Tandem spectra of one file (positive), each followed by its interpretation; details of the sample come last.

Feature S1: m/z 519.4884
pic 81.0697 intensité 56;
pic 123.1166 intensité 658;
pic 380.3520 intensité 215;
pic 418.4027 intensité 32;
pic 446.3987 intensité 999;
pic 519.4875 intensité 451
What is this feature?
Tentative composition C33H63N2O2+. RT = 1002 s.
Peaks:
  81.0697 C6H9+
  123.1166 C9H15+
  380.3520 C24H46NO2+ (C9H17N lost)
  446.3987 C29H52NO2+ (C4H11N lost)
  519.4875 C33H63N2O2+ (precursor)

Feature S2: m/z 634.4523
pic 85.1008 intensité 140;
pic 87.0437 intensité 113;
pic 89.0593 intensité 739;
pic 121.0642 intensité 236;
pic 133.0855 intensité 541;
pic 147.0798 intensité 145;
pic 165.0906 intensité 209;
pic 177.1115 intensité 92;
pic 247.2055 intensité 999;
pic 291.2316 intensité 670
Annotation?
C33H60O10, [M+NH4]+: Nonoxynol-9 or an isomer (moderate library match). CCCCCCCCCc1ccc(OCCOCCOCCOCCOCCOCCOCCOCCOCCO)cc1. RT = 1016 s.
Peaks:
  85.1008 C6H13+
  87.0437 C4H7O2+
  89.0593 C4H9O2+
  121.0642 C8H9O+
  133.0855 C6H13O3+
  147.0798 C10H11O+
  165.0906 C10H13O2+
  177.1115 C8H17O4+
  247.2055 C17H27O+
  291.2316 C19H31O2+

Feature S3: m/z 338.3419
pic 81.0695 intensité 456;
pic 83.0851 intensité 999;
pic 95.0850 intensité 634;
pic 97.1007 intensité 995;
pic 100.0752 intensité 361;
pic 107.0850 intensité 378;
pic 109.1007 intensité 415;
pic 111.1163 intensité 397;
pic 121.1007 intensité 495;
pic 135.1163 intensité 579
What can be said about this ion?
Composition C22H44NO+; not identified further. Class: Fatty Acyls. RT = 1017 s.
Peaks:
  81.0695 C6H9+
  83.0851 C6H11+
  95.0850 C7H11+
  97.1007 C7H13+
  100.0752 C5H10NO+
  107.0850 C8H11+
  109.1007 C8H13+
  111.1163 C8H15+
  121.1007 C9H13+
  135.1163 C10H15+

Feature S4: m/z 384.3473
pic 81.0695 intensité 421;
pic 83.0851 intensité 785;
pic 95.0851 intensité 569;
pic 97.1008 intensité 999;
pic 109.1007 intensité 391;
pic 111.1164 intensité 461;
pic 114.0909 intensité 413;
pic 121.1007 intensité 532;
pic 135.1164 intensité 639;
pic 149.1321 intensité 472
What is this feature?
Ion C23H46NO3+, likely [M+H]+ of C23H45NO3; structure open. Class: Fatty Acyls. RT = 1029 s.
Ranked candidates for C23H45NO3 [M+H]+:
  13% 23-amino-23-oxotricosanoic acid, NC(=O)CCCCCCCCCCCCCCCCCCCCCC(=O)O
  87% none of these
Peaks:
  81.0695 C6H9+
  83.0851 C6H11+
  95.0851 C7H11+
  97.1008 C7H13+
  109.1007 C8H13+
  111.1164 C8H15+
  114.0909 C6H12NO+
  121.1007 C9H13+
  135.1164 C10H15+
  149.1321 C11H17+

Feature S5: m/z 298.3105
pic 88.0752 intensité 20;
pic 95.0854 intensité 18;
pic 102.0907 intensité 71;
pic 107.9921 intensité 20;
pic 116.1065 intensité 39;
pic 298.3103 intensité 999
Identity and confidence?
Ion C19H40NO+, likely [M+H]+ of C19H39NO; structure open. RT = 1030 s.
Ranked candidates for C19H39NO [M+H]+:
  24% nonadecanamide, CCCCCCCCCCCCCCCCCCC(N)=O
  76% none of these
Peaks:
  88.0752 C4H10NO+
  95.0854 C7H11+
  102.0907 C5H12NO+ (C14H28 lost)
  116.1065 C6H14NO+ (C13H26 lost)
  298.3103 C19H40NO+ (precursor)

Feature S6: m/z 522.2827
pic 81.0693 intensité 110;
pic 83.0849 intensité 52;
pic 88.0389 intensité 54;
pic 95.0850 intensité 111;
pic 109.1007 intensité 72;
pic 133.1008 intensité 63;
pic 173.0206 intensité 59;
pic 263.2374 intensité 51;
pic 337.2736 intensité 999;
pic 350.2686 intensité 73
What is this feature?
Composition C24H45NO9P+; not identified further. RT = 1041 s.
Peaks:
  81.0693 C6H9+
  83.0849 C6H11+
  88.0389 C3H6NO2+
  95.0850 C7H11+
  109.1007 C8H13+
  133.1008 C10H13+
  173.0206 C3H10O6P+
  337.2736 C21H37O3+ (C3H8NO6P lost)
  350.2686 C21H36NO3+ (C3H9O6P lost)

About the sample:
Organism or sample type: Sorghum bicolor
Instrument: Orbitrap Fusion
Strain: accession PI56
Material: root
Method: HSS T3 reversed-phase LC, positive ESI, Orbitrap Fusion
Data set: Sorghum Root Metabolomics
Repository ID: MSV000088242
